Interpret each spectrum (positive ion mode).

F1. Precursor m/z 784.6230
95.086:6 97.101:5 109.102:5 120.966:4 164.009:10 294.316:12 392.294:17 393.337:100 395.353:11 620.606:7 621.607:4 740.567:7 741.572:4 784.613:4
Likely formula C45H86NO7P ([M+H]+, ion C45H87NO7P+). RT = 24.3 min.
Peak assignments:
  m/z 95.086 C7H11+
  m/z 97.101 C7H13+
  m/z 109.102 C8H13+
  m/z 294.316 C20H40N+
  m/z 392.294 C20H43NO4P+
  m/z 393.337 C25H45O3+
  m/z 395.353 C25H47O3+

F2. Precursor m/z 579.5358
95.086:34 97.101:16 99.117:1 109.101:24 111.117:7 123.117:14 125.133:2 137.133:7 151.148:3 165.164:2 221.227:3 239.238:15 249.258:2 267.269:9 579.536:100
Ion formula C37H71O4+; adduct and structure open. Class: Glycerolipids. RT = 24.3 min.
Peak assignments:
  m/z 95.086 C7H11+
  m/z 97.101 C7H13+
  m/z 99.117 C7H15+
  m/z 109.101 C8H13+
  m/z 111.117 C8H15+
  m/z 123.117 C9H15+
  m/z 125.133 C9H17+
  m/z 137.133 C10H17+
  m/z 151.148 C11H19+
  m/z 165.164 C12H21+
  m/z 221.227 C16H29+
  m/z 239.238 C16H31O+
  m/z 249.258 C18H33+
  m/z 267.269 C18H35O+
  m/z 579.536 precursor

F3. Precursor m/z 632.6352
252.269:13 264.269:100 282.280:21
Head-group and chain ions give ceramide: Cer 18:1;O2/24:0, C42H83NO3, [M+H-H2O]+. Double-bond positions are not determined. RT = 25.5 min.
Peak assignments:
  m/z 252.269 C17H34N+
  m/z 264.269 C18H34N+
  m/z 282.280 C18H36NO+

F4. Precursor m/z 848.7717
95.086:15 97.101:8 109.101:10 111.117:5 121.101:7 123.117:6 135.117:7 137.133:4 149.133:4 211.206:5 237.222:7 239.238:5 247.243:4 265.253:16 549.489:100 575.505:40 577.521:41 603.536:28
[M+NH4]+ of TG 50:2, C53H98O6 (rule-based lipid annotation). RT = 27.7 min.
Peak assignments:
  m/z 95.086 C7H11+
  m/z 97.101 C7H13+
  m/z 109.101 C8H13+
  m/z 111.117 C8H15+
  m/z 121.101 C9H13+
  m/z 123.117 C9H15+
  m/z 135.117 C10H15+
  m/z 137.133 C10H17+
  m/z 149.133 C11H17+
  m/z 211.206 C14H27O+
  m/z 237.222 C16H29O+
  m/z 239.238 C16H31O+
  m/z 247.243 C18H31+
  m/z 265.253 C18H33O+
  m/z 549.489 C35H65O4+
  m/z 575.505 C37H67O4+
  m/z 577.521 C37H69O4+
  m/z 603.536 C39H71O4+

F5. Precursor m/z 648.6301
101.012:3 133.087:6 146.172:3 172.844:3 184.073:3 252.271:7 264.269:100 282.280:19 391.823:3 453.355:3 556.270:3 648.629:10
Level 3: Cer 18:1;O2/24:1 | C42H81NO3 | [M+H]+. Double-bond positions are not determined. RT = 24.6 min.
Peak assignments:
  m/z 264.269 C18H34N+
  m/z 282.280 C18H36NO+
  m/z 648.629 precursor

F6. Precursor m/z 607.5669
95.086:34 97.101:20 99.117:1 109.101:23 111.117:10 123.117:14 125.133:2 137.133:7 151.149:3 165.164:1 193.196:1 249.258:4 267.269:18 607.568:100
Ion formula C39H75O4+; adduct and structure open. Class: Glycerolipids. RT = 25.2 min.
Peak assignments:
  m/z 95.086 C7H11+
  m/z 97.101 C7H13+
  m/z 99.117 C7H15+
  m/z 109.101 C8H13+
  m/z 111.117 C8H15+
  m/z 123.117 C9H15+
  m/z 125.133 C9H17+
  m/z 137.133 C10H17+
  m/z 151.149 C11H19+
  m/z 165.164 C12H21+
  m/z 249.258 C18H33+
  m/z 267.269 C18H35O+
  m/z 607.568 precursor

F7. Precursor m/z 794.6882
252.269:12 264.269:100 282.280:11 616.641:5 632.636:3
Likely formula C48H93NO8 ([M+H-H2O]+, ion C48H92NO7+). Class: Sphingolipids. RT = 24.6 min.
Peak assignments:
  m/z 252.269 C17H34N+
  m/z 264.269 C18H34N+
  m/z 282.280 C18H36NO+
  m/z 616.641 C42H82NO+

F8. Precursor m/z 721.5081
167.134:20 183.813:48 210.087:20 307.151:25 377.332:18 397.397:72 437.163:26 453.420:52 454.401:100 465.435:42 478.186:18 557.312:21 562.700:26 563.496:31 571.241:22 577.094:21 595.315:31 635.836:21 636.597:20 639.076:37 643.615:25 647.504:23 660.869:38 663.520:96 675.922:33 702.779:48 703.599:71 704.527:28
No confident match or formula. RT = 27.4 min

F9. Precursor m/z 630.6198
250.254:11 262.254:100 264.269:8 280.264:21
Ion formula C42H80NO2+; adduct and structure open. Class: Fatty Acyls. RT = 24.8 min.
Peak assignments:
  m/z 250.254 C17H32N+
  m/z 262.254 C18H32N+
  m/z 264.269 C18H34N+
  m/z 280.264 C18H34NO+

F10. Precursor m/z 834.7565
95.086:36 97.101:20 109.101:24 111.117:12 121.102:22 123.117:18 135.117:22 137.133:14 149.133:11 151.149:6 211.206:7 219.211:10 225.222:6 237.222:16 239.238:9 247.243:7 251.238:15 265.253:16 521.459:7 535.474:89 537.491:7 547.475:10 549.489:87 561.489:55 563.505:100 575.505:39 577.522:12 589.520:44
triacylglycerol; TG 49:2; C52H96O6; [M+NH4]+. RT = 27.6 min.
Peak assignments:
  m/z 95.086 C7H11+
  m/z 97.101 C7H13+
  m/z 109.101 C8H13+
  m/z 111.117 C8H15+
  m/z 121.102 C9H13+
  m/z 123.117 C9H15+
  m/z 135.117 C10H15+
  m/z 137.133 C10H17+
  m/z 149.133 C11H17+
  m/z 151.149 C11H19+
  m/z 211.206 C14H27O+
  m/z 219.211 C16H27+
  m/z 225.222 C15H29O+
  m/z 237.222 C16H29O+
  m/z 239.238 C16H31O+
  m/z 247.243 C18H31+
  m/z 251.238 C17H31O+
  m/z 265.253 C18H33O+
  m/z 521.459 C33H61O4+
  m/z 535.474 C34H63O4+
  m/z 547.475 C35H63O4+
  m/z 549.489 C35H65O4+
  m/z 561.489 C36H65O4+
  m/z 563.505 C36H67O4+
  m/z 575.505 C37H67O4+
  m/z 577.522 C37H69O4+
  m/z 589.520 C38H69O4+

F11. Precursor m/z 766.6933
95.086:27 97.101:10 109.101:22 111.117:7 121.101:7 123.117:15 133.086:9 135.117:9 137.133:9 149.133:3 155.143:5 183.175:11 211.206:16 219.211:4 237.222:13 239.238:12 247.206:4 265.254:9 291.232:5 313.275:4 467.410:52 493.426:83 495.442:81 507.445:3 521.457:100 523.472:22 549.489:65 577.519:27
triacylglycerol; TG 44:1; C47H88O6; [M+NH4]+. Only the total of carbons and double bonds is known. RT = 26.8 min.
Peak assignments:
  m/z 95.086 C7H11+
  m/z 97.101 C7H13+
  m/z 109.101 C8H13+
  m/z 111.117 C8H15+
  m/z 121.101 C9H13+
  m/z 123.117 C9H15+
  m/z 135.117 C10H15+
  m/z 137.133 C10H17+
  m/z 155.143 C10H19O+
  m/z 183.175 C12H23O+
  m/z 211.206 C14H27O+
  m/z 219.211 C16H27+
  m/z 237.222 C16H29O+
  m/z 239.238 C16H31O+
  m/z 265.254 C18H33O+
  m/z 291.232 C19H31O2+
  m/z 313.275 C19H37O3+
  m/z 467.410 C29H55O4+
  m/z 493.426 C31H57O4+
  m/z 495.442 C31H59O4+
  m/z 521.457 C33H61O4+
  m/z 523.472 C33H63O4+
  m/z 549.489 C35H65O4+
  m/z 577.519 C37H69O4+

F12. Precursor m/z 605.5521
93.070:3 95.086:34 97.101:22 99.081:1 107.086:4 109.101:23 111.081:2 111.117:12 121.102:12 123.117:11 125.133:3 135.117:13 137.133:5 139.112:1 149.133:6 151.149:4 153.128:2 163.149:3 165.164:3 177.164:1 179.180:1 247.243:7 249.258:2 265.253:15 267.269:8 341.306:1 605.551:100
Likely formula C39H74O5 ([M+H-H2O]+, ion C39H73O4+). Class: Glycerolipids. RT = 24.5 min.
Peak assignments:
  m/z 93.070 C7H9+
  m/z 95.086 C7H11+
  m/z 97.101 C7H13+
  m/z 107.086 C8H11+
  m/z 109.101 C8H13+
  m/z 111.081 C7H11O+
  m/z 111.117 C8H15+
  m/z 121.102 C9H13+
  m/z 123.117 C9H15+
  m/z 125.133 C9H17+
  m/z 135.117 C10H15+
  m/z 137.133 C10H17+
  m/z 139.112 C9H15O+
  m/z 149.133 C11H17+
  m/z 151.149 C11H19+
  m/z 153.128 C10H17O+
  m/z 163.149 C12H19+
  m/z 165.164 C12H21+
  m/z 247.243 C18H31+
  m/z 249.258 C18H33+
  m/z 265.253 C18H33O+
  m/z 267.269 C18H35O+
  m/z 605.551 precursor

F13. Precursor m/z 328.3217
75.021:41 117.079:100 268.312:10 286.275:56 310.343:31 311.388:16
Ion formula C20H42NO2+; adduct and structure open. RT = 27.0 min.
Peak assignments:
  m/z 286.275 C17H36NO2+ loss of C3H6

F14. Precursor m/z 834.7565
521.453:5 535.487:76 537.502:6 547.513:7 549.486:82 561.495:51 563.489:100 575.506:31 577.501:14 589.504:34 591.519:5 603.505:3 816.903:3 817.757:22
Level 3: TG 49:2 | C52H96O6 | [M+NH4]+. RT = 27.6 min.
Peak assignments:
  m/z 575.506 C37H67O4+

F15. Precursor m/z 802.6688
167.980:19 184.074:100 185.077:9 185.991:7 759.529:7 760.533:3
[M+H]+ of PC O-38:1, C46H92NO7P (rule-based lipid annotation). RT = 24.1 min.
Peak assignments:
  m/z 184.074 C5H15NO4P+

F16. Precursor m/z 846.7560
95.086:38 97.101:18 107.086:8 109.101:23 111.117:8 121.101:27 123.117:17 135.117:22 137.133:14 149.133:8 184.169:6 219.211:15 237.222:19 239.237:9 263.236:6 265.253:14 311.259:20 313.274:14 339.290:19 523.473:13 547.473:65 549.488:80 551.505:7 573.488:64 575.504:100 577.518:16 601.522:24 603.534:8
Level 3: TG 50:3 | C53H96O6 | [M+NH4]+. Only the total of carbons and double bonds is known. RT = 27.5 min.
Peak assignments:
  m/z 95.086 C7H11+
  m/z 97.101 C7H13+
  m/z 107.086 C8H11+
  m/z 109.101 C8H13+
  m/z 111.117 C8H15+
  m/z 121.101 C9H13+
  m/z 123.117 C9H15+
  m/z 135.117 C10H15+
  m/z 137.133 C10H17+
  m/z 149.133 C11H17+
  m/z 184.169 C11H22NO+
  m/z 219.211 C16H27+
  m/z 237.222 C16H29O+
  m/z 239.237 C16H31O+
  m/z 265.253 C18H33O+
  m/z 311.259 C19H35O3+
  m/z 313.274 C19H37O3+
  m/z 339.290 C21H39O3+
  m/z 523.473 C33H63O4+
  m/z 547.473 C35H63O4+
  m/z 549.488 C35H65O4+
  m/z 551.505 C35H67O4+
  m/z 573.488 C37H65O4+
  m/z 575.504 C37H67O4+
  m/z 601.522 C39H69O4+

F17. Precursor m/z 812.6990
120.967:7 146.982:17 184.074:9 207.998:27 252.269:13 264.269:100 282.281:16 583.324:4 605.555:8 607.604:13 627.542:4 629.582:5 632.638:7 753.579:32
Level 3: HexCer 18:1;O2/24:0 | C48H93NO8 | [M+H]+. RT = 24.6 min.
Peak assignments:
  m/z 252.269 C17H34N+
  m/z 264.269 C18H34N+
  m/z 607.604 C40H79O3+

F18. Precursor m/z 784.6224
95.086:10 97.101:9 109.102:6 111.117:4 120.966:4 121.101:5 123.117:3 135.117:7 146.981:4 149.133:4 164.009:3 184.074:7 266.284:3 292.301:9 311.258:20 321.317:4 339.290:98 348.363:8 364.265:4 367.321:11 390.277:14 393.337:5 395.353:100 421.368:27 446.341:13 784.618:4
[M+H]+ of PE O-40:3, C45H86NO7P. RT = 24.1 min.
Peak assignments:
  m/z 95.086 C7H11+
  m/z 97.101 C7H13+
  m/z 109.102 C8H13+
  m/z 111.117 C8H15+
  m/z 121.101 C9H13+
  m/z 135.117 C10H15+
  m/z 184.074 C5H15NO4P+
  m/z 292.301 C20H38N+
  m/z 311.258 C19H35O3+
  m/z 321.317 C22H41O+
  m/z 339.290 C21H39O3+
  m/z 348.363 C24H46N+
  m/z 364.265 C25H34NO+
  m/z 367.321 C23H43O3+
  m/z 390.277 C20H41NO4P+
  m/z 393.337 C25H45O3+
  m/z 395.353 C25H47O3+
  m/z 421.368 C27H49O3+
  m/z 446.341 C24H49NO4P+
  m/z 784.618 precursor

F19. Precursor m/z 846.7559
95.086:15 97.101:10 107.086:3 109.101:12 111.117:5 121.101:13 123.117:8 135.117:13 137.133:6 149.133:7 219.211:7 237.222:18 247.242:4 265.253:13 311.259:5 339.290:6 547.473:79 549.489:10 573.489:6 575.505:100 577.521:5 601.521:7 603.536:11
triacylglycerol; TG 50:3; C53H96O6; [M+NH4]+. RT = 27.3 min.
Peak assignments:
  m/z 95.086 C7H11+
  m/z 97.101 C7H13+
  m/z 109.101 C8H13+
  m/z 111.117 C8H15+
  m/z 121.101 C9H13+
  m/z 123.117 C9H15+
  m/z 135.117 C10H15+
  m/z 137.133 C10H17+
  m/z 149.133 C11H17+
  m/z 219.211 C16H27+
  m/z 237.222 C16H29O+
  m/z 247.242 C18H31+
  m/z 265.253 C18H33O+
  m/z 311.259 C19H35O3+
  m/z 339.290 C21H39O3+
  m/z 547.473 C35H63O4+
  m/z 549.489 C35H65O4+
  m/z 573.489 C37H65O4+
  m/z 575.505 C37H67O4+
  m/z 577.521 C37H69O4+
  m/z 601.521 C39H69O4+
  m/z 603.536 C39H71O4+

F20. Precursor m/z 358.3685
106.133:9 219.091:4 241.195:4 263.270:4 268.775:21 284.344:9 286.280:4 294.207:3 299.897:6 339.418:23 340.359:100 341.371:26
Ion formula C22H48NO2+; adduct and structure open. RT = 25.0 min.
Peak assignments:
  m/z 340.359 C22H46NO+ loss of H2O

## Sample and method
Organism: Homo sapiens
Mass spectrometer: LTQ Orbitrap Velos
Time: 48 h
Material: cells
Strain: HEK293T
Treatment: viral protein orf8 plasmid
Project: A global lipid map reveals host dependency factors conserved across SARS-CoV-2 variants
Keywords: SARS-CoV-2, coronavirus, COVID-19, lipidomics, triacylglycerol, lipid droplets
